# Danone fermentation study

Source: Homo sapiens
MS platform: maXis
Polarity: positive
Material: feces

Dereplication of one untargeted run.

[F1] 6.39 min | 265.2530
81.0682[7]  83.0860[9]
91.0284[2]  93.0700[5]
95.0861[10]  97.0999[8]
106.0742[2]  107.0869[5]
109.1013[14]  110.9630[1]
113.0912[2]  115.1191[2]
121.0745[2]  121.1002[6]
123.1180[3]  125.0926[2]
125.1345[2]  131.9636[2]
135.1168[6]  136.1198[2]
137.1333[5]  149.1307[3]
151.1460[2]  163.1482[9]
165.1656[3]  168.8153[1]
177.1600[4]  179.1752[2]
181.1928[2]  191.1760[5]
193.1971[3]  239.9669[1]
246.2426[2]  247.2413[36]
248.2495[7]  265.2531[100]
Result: The ion is C18H33O+. Estimated probability 1.00.
Peak assignments: 265.2531 C18H33O+ precursor | 247.2413 C18H31+ (H2O lost) | 163.1482 C12H19+ | 137.1333 C10H17+ | 135.1168 C10H15+ | 109.1013 C8H13+ | 95.0861 C7H11+ | 93.0700 C7H9+ | 83.0860 C6H11+

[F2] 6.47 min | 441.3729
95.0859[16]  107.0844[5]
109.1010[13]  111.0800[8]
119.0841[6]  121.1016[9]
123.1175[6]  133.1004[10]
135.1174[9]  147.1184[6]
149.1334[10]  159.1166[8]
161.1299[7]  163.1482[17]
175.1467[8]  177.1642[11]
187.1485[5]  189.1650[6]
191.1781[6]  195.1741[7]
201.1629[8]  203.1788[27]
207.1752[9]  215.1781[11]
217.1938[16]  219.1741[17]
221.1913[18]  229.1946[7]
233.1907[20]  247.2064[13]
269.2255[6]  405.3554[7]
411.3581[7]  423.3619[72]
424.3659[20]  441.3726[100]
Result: The ion is C30H49O2+. Estimated probability 1.00.
Peak assignments: 441.3726 C30H49O2+ precursor | 423.3619 C30H47O+ (H2O lost) | 247.2064 C17H27O+ | 233.1907 C16H25O+ | 229.1946 C17H25+ | 221.1913 C15H25O+ | 219.1741 C15H23O+ | 207.1752 C14H23O+ | 203.1788 C15H23+ | 195.1741 C13H23O+ | 189.1650 C14H21+ | 187.1485 C14H19+ | 177.1642 C13H21+ | 163.1482 C12H19+ | 159.1166 C12H15+ | 149.1334 C11H17+ | 135.1174 C10H15+ | 133.1004 C10H13+ | 123.1175 C9H15+ | 121.1016 C9H13+ | 111.0800 C7H11O+ | 109.1010 C8H13+ | 95.0859 C7H11+

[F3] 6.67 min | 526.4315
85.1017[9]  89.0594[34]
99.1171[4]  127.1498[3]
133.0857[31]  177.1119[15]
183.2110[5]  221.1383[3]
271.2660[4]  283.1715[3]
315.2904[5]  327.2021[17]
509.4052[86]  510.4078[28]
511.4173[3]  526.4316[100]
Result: Likely formula C27H56O8 ([M+NH4]+, ion C27H60NO8+). Likely class: Organooxygen compounds. Estimated probability 0.92.
Peak assignments: 526.4316 C27H60NO8+ precursor | 509.4052 C27H57O8+ (NH3 lost) | 327.2021 C14H31O8+ | 183.2110 C13H27+ | 99.1171 C7H15+ | 85.1017 C6H13+
Possible structures for C27H56O8 [M+NH4]+ (probability): CCCCCCCCCCCCCOCCOCCOCCOCCOCCOCCOCCO: 23% | CC(C)CCCCCCCCCCOCCOCCOCCOCCOCCOCCOCCO: 16% | not listed: 61%

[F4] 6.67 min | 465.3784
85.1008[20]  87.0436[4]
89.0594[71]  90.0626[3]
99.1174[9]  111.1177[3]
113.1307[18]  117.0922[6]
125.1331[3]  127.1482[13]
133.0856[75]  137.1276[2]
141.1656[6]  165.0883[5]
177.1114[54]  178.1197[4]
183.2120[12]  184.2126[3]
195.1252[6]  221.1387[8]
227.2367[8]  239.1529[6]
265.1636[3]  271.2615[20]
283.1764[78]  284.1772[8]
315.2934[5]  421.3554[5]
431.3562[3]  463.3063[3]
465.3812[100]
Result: Likely formula C25H52O7 ([M+H]+, ion C25H53O7+). Estimated probability 0.99.
Peak assignments: 465.3812 C25H53O7+ precursor | 283.1764 C12H27O7+ | 227.2367 C15H31O+ | 127.1482 C9H19+ | 99.1174 C7H15+ | 87.0436 C4H7O2+ | 85.1008 C6H13+
Possible structures for C25H52O7 [M+H]+ (probability): CCCCCCCCCCCCCOCCOCCOCCOCCOCCOCCO: 34% | CC(C)CCCCCCCCCCOCCOCCOCCOCCOCCOCCO: 13% | not listed: 53%

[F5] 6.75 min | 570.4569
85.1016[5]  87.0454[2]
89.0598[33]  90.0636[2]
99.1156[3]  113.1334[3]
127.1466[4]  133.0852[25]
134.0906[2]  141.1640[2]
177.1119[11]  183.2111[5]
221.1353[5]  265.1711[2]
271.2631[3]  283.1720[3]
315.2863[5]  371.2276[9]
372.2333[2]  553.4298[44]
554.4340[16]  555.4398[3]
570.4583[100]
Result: Likely formula C29H60O9 ([M+NH4]+, ion C29H64NO9+). Estimated probability 0.97.
Peak assignments: 570.4583 C29H64NO9+ precursor | 553.4298 C29H61O9+ (NH3 lost) | 371.2276 C16H35O9+ | 271.2631 C17H35O2+ | 183.2111 C13H27+ | 177.1119 C8H17O4+ | 133.0852 C6H13O3+ | 113.1334 C8H17+ | 89.0598 C4H9O2+ | 85.1016 C6H13+
Possible structures for C29H60O9 [M+NH4]+ (probability): CCCCCCCCCCCCCOCCOCCOCCOCCOCCOCCOCCOCCO: 33% | CC(C)CCCCCCCCCCOCCOCCOCCOCCOCCOCCOCCOCCO: 7% | not listed: 60%

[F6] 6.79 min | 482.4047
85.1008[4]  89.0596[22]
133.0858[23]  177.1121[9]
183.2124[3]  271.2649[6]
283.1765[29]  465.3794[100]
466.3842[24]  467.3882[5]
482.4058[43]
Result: Likely formula C25H52O7 ([M+NH4]+, ion C25H56NO7+). Likely class: Organooxygen compounds. Estimated probability 0.90.
Peak assignments: 482.4058 C25H56NO7+ precursor | 465.3794 C25H53O7+ (NH3 lost) | 283.1765 C12H27O7+ | 85.1008 C6H13+
Possible structures for C25H52O7 [M+NH4]+ (probability): CCCCCCCCCCCCCOCCOCCOCCOCCOCCOCCO: 33% | CC(C)CCCCCCCCCCOCCOCCOCCOCCOCCOCCO: 15% | not listed: 52%

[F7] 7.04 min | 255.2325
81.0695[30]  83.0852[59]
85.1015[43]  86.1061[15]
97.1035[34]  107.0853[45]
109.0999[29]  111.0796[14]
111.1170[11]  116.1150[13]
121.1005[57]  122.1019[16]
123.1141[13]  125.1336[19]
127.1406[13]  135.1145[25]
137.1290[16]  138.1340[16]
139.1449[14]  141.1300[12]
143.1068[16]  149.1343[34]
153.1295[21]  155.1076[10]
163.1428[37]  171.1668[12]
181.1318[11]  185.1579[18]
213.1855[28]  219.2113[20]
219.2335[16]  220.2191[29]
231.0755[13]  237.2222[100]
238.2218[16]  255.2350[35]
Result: The ion is C16H31O2+. Estimated probability 1.00.
Peak assignments: 255.2350 C16H31O2+ precursor | 237.2222 C16H29O+ (H2O lost) | 219.2113 C16H27+ (2 H2O lost) | 213.1855 C13H25O2+ (C3H6 lost) | 155.1076 C9H15O2+ | 143.1068 C8H15O2+ | 125.1336 C9H17+ | 121.1005 C9H13+ | 111.1170 C8H15+ | 111.0796 C7H11O+ | 107.0853 C8H11+ | 85.1015 C6H13+ | 83.0852 C6H11+ | 81.0695 C6H9+

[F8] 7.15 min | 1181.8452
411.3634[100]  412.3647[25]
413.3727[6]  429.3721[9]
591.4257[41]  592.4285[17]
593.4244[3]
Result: The ion is C70H117O14+. Likely class: Steroids and steroid derivatives. Estimated probability 0.92.
Peak assignments: 429.3721 C29H49O2+ | 411.3634 C29H47O+
Possible structures for C35H58O7 [2M+H]+ (probability): CCC(CCC(C)C1CCC2C3C(=O)C=C4CC(OC5OC(CO)C(O)C(O)C5O)CCC4(C)C3CCC12C)C(C)C: 30% | not listed: 70%

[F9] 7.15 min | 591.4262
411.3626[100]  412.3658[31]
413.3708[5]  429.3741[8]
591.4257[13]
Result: Likely formula C35H58O7 ([M+H]+, ion C35H59O7+). Estimated probability 0.95.
Peak assignments: 591.4257 C35H59O7+ precursor | 429.3741 C29H49O2+ | 411.3626 C29H47O+
Possible structures for C35H58O7 [M+H]+ (probability): CCC(CCC(C)C1CCC2C3C(=O)C=C4CC(OC5OC(CO)C(O)C(O)C5O)CCC4(C)C3CCC12C)C(C)C: 47% | not listed: 53%

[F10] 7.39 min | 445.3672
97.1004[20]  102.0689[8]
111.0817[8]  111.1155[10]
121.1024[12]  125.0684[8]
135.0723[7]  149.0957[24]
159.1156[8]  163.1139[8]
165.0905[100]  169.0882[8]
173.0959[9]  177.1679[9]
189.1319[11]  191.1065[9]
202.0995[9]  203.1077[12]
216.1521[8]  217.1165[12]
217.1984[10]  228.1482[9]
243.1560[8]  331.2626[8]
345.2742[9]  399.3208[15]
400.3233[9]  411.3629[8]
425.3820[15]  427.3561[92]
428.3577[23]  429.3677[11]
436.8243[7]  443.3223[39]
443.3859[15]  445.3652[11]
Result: The ion is C29H49O3+. Estimated probability 0.92.
Peak assignments: 445.3652 C29H49O3+ precursor | 427.3561 C29H47O2+ (H2O lost) | 331.2626 C22H35O2+ | 203.1077 C13H15O2+ | 191.1065 C12H15O2+ | 173.0959 C12H13O+ | 165.0905 C10H13O2+ | 149.0957 C10H13O+ | 97.1004 C7H13+

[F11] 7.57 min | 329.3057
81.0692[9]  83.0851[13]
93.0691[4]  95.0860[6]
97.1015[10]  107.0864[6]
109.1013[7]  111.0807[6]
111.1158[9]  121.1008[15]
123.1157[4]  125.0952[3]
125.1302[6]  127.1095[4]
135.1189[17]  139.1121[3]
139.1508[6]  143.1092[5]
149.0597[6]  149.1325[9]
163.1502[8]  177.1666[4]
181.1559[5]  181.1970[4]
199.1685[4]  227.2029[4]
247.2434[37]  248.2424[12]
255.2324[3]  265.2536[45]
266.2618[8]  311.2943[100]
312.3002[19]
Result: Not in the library, but it fragments like Methyl 12-hydroxyoctadecanoate (CCCCCCC(O)CCCCCCCCCCC(=O)OC) offset by +14.0157 = +CH2. So [M+H]+ of C20H40O3. Likely change: one more CH2 (methylated form or homolog). The scaffold is a hypothesis.
Peak assignments: 311.2943 C20H39O2+ (H2O lost) | 265.2536 C18H33O+ (C2H8O2 lost) | 255.2324 C16H31O2+ (C4H10O lost) | 247.2434 C18H31+ (C2H10O3 lost) | 199.1685 C12H23O2+ | 149.1325 C11H17+ | 139.1121 C9H15O+ | 121.1008 C9H13+ | 111.0807 C7H11O+ | 109.1013 C8H13+ | 107.0864 C8H11+ | 97.1015 C7H13+ | 95.0860 C7H11+ | 83.0851 C6H11+ | 81.0692 C6H9+

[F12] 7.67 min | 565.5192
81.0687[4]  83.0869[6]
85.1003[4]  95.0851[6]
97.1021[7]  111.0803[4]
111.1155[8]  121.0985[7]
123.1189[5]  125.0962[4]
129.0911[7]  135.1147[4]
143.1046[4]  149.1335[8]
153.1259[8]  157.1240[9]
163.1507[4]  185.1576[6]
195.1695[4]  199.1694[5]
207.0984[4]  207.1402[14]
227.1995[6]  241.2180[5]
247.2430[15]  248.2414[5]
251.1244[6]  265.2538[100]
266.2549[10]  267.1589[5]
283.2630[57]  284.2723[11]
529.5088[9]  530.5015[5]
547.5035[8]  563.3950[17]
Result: The ion is C36H69O4+. Likely class: Fatty Acyls. Estimated probability 1.00.
Peak assignments: 283.2630 C18H35O2+ | 265.2538 C18H33O+ | 247.2430 C18H31+ | 199.1694 C12H23O2+ | 149.1335 C11H17+ | 129.0911 C7H13O2+ | 111.0803 C7H11O+ | 97.1021 C7H13+ | 95.0851 C7H11+ | 85.1003 C6H13+

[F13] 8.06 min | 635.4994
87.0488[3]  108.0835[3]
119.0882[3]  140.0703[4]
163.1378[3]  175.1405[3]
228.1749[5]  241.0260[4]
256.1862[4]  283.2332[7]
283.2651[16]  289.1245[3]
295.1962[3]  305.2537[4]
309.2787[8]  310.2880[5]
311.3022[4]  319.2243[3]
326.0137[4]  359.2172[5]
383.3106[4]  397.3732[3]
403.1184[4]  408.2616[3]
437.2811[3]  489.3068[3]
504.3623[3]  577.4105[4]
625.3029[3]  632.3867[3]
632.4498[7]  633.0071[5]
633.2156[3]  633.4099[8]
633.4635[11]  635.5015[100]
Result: Not annotated.

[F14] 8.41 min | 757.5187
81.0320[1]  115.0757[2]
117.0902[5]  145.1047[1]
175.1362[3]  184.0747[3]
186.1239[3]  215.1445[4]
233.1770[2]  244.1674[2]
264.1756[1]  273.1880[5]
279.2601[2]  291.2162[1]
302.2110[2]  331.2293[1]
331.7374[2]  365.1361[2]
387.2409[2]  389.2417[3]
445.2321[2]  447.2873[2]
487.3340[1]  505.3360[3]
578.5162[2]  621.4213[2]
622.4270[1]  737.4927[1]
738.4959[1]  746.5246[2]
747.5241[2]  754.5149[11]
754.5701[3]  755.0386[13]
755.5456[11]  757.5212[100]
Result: Unknown.

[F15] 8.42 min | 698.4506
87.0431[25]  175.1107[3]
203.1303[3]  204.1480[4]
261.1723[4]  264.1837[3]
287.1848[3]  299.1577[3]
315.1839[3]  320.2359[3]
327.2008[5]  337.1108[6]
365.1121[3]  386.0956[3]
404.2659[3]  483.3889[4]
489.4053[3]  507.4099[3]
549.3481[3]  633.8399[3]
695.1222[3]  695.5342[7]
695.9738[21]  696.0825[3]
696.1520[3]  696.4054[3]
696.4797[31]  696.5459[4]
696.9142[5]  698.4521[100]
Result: No confident match or formula.

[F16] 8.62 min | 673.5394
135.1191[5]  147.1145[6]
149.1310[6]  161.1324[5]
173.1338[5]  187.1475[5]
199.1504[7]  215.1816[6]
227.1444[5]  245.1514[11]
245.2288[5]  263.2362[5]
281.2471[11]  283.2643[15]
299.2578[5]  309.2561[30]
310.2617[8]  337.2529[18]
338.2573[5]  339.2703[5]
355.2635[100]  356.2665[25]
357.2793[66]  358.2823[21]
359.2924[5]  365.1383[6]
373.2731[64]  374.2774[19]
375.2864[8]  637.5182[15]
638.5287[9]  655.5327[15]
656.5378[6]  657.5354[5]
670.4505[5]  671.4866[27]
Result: Likely formula C42H72O6 ([M+H]+, ion C42H73O6+). Estimated probability 0.96.
Peak assignments: 655.5327 C42H71O5+ (H2O lost) | 637.5182 C42H69O4+ (2 H2O lost) | 373.2731 C24H37O3+ | 357.2793 C24H37O2+ | 355.2635 C24H35O2+ | 339.2703 C24H35O+ | 337.2529 C24H33O+ | 299.2578 C18H35O3+ | 283.2643 C18H35O2+ | 281.2471 C18H33O2+ | 263.2362 C18H31O+ | 187.1475 C14H19+ | 161.1324 C12H17+

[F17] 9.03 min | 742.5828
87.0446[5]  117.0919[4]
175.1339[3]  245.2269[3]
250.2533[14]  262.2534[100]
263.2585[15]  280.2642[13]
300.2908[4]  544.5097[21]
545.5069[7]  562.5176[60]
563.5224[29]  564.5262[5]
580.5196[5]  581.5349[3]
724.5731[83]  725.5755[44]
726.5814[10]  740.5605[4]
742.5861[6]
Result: Likely formula C42H79NO9 ([M+H]+, ion C42H80NO9+). Estimated probability 0.99.
Peak assignments: 742.5861 C42H80NO9+ precursor | 724.5731 C42H78NO8+ (H2O lost) | 562.5176 C36H68NO3+ | 545.5069 C40H65+ | 544.5097 C36H66NO2+ | 300.2908 C18H38NO2+ | 280.2642 C18H34NO+ | 262.2534 C18H32N+ | 250.2533 C17H32N+ | 87.0446 C4H7O2+

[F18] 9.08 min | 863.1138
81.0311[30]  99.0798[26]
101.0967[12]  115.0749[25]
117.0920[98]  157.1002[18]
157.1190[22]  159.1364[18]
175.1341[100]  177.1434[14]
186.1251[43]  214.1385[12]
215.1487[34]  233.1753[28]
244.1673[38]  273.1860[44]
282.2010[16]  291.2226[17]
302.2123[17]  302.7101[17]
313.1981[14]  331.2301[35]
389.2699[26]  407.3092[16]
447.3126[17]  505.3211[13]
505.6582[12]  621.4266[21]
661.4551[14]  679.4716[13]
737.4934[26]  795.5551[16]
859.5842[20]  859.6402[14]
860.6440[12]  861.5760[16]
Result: No annotation.
